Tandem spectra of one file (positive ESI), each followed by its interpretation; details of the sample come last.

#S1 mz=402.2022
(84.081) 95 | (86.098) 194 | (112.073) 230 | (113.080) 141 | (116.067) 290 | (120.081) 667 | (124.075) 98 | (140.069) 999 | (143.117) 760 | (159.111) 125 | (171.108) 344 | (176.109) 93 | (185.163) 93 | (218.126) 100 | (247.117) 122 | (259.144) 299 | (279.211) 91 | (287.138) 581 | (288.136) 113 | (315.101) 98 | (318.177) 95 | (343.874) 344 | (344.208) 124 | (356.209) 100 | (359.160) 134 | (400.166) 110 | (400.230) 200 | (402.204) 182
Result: C21H28N3O5+; most likely C21H27N3O5 as [M+H]+. No structure assigned. Class: Polypeptides. Eluted at 3.2 min.
Peaks:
402.204 C21H28N3O5+ (precursor)
359.160 C19H23N2O5+ (loss of C2H5N)
318.177 C17H24N3O3+ (loss of C4H4O2)
287.138 C16H19N2O3+
259.144 C15H19N2O2+
218.126 C12H16N3O+
185.163 C10H21N2O+
159.111 C7H15N2O2+
143.117 C7H15N2O+
140.069 C7H10NO2+
124.075 C7H10NO+
120.081 C8H10N+
86.098 C5H12N+
84.081 C5H10N+
Structure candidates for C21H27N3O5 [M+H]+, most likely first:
0.19 CC(=O)N1CCCC1C(=O)NC(Cc1ccccc1)C(=O)N1CCCC1C(=O)O (in silico)
0.81 not listed

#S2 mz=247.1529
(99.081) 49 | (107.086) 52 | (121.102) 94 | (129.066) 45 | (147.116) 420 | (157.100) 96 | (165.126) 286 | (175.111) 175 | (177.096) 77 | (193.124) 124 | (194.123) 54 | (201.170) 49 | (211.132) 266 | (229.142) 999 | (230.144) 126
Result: C12H23O5+; most likely C12H22O5 as [M+H]+. No structure assigned. Eluted at 3.3 min.
Peaks:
229.142 C12H21O4+ (loss of H2O)
211.132 C12H19O3+ (loss of 2 H2O)
175.111 C12H15O+ (loss of H8O4)
165.126 C11H17O+ (loss of CH6O4)
157.100 C12H13+ (loss of H10O5)
147.116 C11H15+
121.102 C9H13+
107.086 C8H11+
99.081 C6H11O+
Structure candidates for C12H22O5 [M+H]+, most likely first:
0.30 3-hydroxydodecanedioic acid, O=C(O)CCCCCCCCC(O)CC(=O)O
0.05 6-hydroxydodecanedioic acid, O=C(O)CCCCCC(O)CCCCC(=O)O
0.05 5-hydroxydodecanedioic acid, O=C(O)CCCCCCC(O)CCCC(=O)O
0.05 4-hydroxydodecanedioic acid, O=C(O)CCCCCCCC(O)CCC(=O)O (in silico)
0.55 not listed

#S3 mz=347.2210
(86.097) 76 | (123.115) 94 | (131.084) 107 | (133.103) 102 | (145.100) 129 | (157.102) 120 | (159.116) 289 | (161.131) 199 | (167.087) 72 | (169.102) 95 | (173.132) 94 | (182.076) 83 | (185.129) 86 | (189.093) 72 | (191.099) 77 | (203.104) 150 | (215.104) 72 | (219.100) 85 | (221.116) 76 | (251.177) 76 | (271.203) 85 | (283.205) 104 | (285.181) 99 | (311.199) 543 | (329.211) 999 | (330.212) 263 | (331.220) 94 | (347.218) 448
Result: Composition C21H31O4+; not identified further. Eluted at 3.4 min.
Peaks:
347.218 C21H31O4+ (precursor)
329.211 C21H29O3+ (loss of H2O)
311.199 C21H27O2+ (loss of 2 H2O)
285.181 C19H25O2+ (loss of C2H6O2)
283.205 C20H27O+ (loss of CH2O2 + H2O)
271.203 C19H27O+ (loss of C2H4O3)
251.177 C19H23+ (loss of C2H8O4)
221.116 C13H17O3+
219.100 C13H15O3+
215.104 C14H15O2+
203.104 C13H15O2+
173.132 C13H17+
169.102 C13H13+
161.131 C12H17+
159.116 C12H15+
145.100 C11H13+
131.084 C10H11+
123.115 C9H15+
Structure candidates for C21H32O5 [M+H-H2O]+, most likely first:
0.17 Tetrahydrocortisone, CC12CCC(O)CC1CCC1C2C(=O)CC2(C)C1CCC2(O)C(=O)CO
0.07 Tetrahydroaldosterone, CC12CCC(O)CC1CCC1C2C2CC3(C(O)O2)C(C(=O)CO)CCC13
0.76 not listed

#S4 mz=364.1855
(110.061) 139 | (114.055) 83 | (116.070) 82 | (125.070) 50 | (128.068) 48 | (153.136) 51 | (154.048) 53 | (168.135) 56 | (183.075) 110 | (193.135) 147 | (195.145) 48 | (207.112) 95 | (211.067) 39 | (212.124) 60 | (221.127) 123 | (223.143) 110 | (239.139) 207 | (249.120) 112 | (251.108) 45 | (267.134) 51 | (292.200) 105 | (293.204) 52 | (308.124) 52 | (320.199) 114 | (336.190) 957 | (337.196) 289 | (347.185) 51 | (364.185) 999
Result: Composition C18H26N3O5+; not identified further. Eluted at 3.4 min.
Peaks:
364.185 C18H26N3O5+ (precursor)
336.190 C17H26N3O4+ (loss of CO)
320.199 C17H26N3O3+ (loss of CO2)
308.124 C14H18N3O5+ (loss of C4H8)
292.200 C16H26N3O2+ (loss of C2O3)
267.134 C13H19N2O4+ (loss of C5H7NO)
251.108 C17H15O2+
249.120 C13H17N2O3+
239.139 C12H19N2O3+
223.143 C12H19N2O2+
221.127 C12H17N2O2+
212.124 C6H18N3O5+
207.112 C11H15N2O2+
183.075 C8H11N2O3+
154.048 C7H8NO3+
153.136 C9H17N2+
128.068 C6H10NO2+
125.070 C6H9N2O+
116.070 C5H10NO2+
114.055 C5H8NO2+
110.061 C6H8NO+

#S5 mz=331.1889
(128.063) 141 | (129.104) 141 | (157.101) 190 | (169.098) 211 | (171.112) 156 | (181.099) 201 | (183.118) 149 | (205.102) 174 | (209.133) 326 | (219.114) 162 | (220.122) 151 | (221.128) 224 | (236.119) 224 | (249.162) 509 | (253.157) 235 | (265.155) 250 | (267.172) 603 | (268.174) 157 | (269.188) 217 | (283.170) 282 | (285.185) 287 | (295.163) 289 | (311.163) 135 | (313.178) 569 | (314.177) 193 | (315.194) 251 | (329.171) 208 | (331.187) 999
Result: Composition C20H27O4+; not identified further. Eluted at 3.4 min.
Peaks:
331.187 C20H27O4+ (precursor)
313.178 C20H25O3+ (loss of H2O)
285.185 C19H25O2+ (loss of CH2O2)
283.170 C19H23O2+ (loss of CH4O2)
269.188 C19H25O+ (loss of CH2O3)
267.172 C19H23O+ (loss of CH2O2 + H2O)
265.155 C19H21O+ (loss of CH6O3)
253.157 C18H21O+ (loss of C2H6O3)
249.162 C19H21+ (loss of CH6O4)
219.114 C17H15+
209.133 C16H17+
183.118 C14H15+
181.099 C14H13+
157.101 C12H13+

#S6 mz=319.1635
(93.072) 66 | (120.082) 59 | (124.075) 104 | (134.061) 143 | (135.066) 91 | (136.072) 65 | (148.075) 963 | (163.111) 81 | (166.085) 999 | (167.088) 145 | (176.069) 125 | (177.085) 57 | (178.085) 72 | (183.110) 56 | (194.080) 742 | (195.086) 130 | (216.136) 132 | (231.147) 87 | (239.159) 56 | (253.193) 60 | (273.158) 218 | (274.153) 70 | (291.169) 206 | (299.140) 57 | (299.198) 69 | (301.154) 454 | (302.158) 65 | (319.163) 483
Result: C17H23N2O4+; most likely C17H22N2O4 as [M+H]+. No structure assigned. Eluted at 3.5 min.
Peaks:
319.163 C17H23N2O4+ (precursor)
301.154 C17H21N2O3+ (loss of H2O)
291.169 C16H23N2O3+ (loss of CO)
273.158 C16H21N2O2+ (loss of CH2O2)
231.147 C14H19N2O+ (loss of C3H4O3)
216.136 C14H18NO+
194.080 C10H12NO3+
183.110 C9H15N2O2+
178.085 C10H12NO2+
177.085 C6H13N2O4+
176.069 C10H10NO2+
166.085 C9H12NO2+
163.111 C11H15O+
148.075 C9H10NO+
135.066 C5H11O4+
124.075 C7H10NO+

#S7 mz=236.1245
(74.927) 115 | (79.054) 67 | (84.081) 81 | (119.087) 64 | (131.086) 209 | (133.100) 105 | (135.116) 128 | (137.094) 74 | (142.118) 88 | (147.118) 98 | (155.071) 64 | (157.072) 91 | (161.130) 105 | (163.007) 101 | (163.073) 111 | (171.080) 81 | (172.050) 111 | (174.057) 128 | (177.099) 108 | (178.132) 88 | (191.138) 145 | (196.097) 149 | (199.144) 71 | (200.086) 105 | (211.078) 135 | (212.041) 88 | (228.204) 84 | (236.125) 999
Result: Unassigned. Eluted at 3.5 min.

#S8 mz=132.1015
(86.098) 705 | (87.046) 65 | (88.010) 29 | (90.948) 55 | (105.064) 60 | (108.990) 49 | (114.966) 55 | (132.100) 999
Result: C6H14NO2+; most likely C6H13NO2 as [M+H]+. No structure assigned. Class: Carboxylic acids and derivatives. Eluted at 3.5 min.
Peaks:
132.100 C6H14NO2+ (precursor)
86.098 C5H12N+ (loss of CH2O2)
Structure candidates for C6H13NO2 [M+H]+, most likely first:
0.10 Isoleucine, CCC(C)C(N)C(=O)O
0.03 Leucine, CC(C)CC(N)C(=O)O
0.03 butylaminomethyl formate, CCCCNCOC=O
0.84 not listed

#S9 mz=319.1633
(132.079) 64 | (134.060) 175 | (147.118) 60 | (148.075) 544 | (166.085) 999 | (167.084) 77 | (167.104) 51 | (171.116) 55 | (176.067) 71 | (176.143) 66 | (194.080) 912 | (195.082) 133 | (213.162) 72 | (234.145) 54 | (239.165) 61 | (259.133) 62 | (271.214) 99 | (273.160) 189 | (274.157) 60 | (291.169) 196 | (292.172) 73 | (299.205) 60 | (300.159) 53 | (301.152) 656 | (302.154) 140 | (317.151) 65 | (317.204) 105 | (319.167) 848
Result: C17H23N2O4+; most likely C17H22N2O4 as [M+H]+. No structure assigned. Eluted at 3.6 min.
Peaks:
319.167 C17H23N2O4+ (precursor)
301.152 C17H21N2O3+ (loss of H2O)
291.169 C16H23N2O3+ (loss of CO)
273.160 C16H21N2O2+ (loss of CH2O2)
259.133 C16H19O3+ (loss of CH4N2O)
213.162 C16H21+
194.080 C10H12NO3+
176.143 C12H18N+
171.116 C13H15+
167.104 C10H15O2+
167.084 C13H11+
166.085 C9H12NO2+
148.075 C9H10NO+
147.118 C11H15+
134.060 C8H8NO+
132.079 C9H10N+

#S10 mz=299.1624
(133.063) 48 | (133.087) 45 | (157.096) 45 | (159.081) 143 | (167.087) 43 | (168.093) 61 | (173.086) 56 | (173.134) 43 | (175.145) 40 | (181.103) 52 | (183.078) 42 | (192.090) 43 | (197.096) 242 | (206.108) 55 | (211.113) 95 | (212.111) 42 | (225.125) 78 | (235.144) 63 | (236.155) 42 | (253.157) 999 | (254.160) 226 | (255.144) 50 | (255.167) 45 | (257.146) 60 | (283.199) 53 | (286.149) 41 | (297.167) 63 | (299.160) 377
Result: Composition C19H23O3+; not identified further. Eluted at 3.7 min.
Peaks:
299.160 C19H23O3+ (precursor)
253.157 C18H21O+ (loss of CH2O2)
225.125 C16H17O+ (loss of C3H6O2)
211.113 C15H15O+ (loss of C4H8O2)
197.096 C14H13O+
183.078 C13H11O+
159.081 C11H11O+
133.063 C9H9O+
Structure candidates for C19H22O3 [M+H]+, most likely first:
0.20 Doisynoestrol, CCC1c2ccc3cc(OC)ccc3c2CCC1(C)C(=O)O
0.03 CC(C)c1ccc2c(c1)C(=O)CC1C3(C)CCCC21OC3=O
0.77 not listed

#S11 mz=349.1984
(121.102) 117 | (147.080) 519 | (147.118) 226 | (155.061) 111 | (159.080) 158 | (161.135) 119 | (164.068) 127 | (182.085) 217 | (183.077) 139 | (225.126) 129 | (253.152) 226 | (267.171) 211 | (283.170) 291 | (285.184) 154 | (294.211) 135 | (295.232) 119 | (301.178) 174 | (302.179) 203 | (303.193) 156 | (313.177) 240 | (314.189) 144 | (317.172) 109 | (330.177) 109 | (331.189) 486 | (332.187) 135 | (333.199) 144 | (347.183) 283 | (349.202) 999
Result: Composition C20H29O5+; not identified further. Eluted at 3.7 min.
Peaks:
349.202 C20H29O5+ (precursor)
331.189 C20H27O4+ (loss of H2O)
317.172 C19H25O4+ (loss of CH4O)
313.177 C20H25O3+ (loss of 2 H2O)
303.193 C19H27O3+ (loss of CH2O2)
301.178 C19H25O3+ (loss of CH4O2)
285.184 C19H25O2+ (loss of CH2O2 + H2O)
283.170 C19H23O2+ (loss of CH6O3)
267.171 C19H23O+ (loss of CH6O4)
159.080 C11H11O+
147.118 C11H15+
147.080 C10H11O+
121.102 C9H13+

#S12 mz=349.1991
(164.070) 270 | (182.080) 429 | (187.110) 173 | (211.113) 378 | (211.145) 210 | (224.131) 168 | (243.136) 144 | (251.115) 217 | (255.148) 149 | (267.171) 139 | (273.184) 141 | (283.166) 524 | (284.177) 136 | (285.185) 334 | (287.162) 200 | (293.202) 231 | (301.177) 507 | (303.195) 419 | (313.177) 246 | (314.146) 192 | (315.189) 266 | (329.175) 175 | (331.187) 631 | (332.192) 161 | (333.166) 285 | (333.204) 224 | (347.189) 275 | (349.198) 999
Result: Composition C20H29O5+; not identified further. Eluted at 3.7 min.
Peaks:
349.198 C20H29O5+ (precursor)
333.166 C19H25O5+ (loss of CH4)
331.187 C20H27O4+ (loss of H2O)
313.177 C20H25O3+ (loss of 2 H2O)
303.195 C19H27O3+ (loss of CH2O2)
301.177 C19H25O3+ (loss of CH4O2)
287.162 C18H23O3+ (loss of C2H6O2)
285.185 C19H25O2+ (loss of CH2O2 + H2O)
283.166 C19H23O2+ (loss of CH6O3)
273.184 C18H25O2+ (loss of C2H4O3)
267.171 C19H23O+ (loss of CH6O4)
243.136 C16H19O2+
211.145 C16H19+
187.110 C13H15O+

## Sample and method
Organism: Mus musculus
Mass spectrometer: maXis
Study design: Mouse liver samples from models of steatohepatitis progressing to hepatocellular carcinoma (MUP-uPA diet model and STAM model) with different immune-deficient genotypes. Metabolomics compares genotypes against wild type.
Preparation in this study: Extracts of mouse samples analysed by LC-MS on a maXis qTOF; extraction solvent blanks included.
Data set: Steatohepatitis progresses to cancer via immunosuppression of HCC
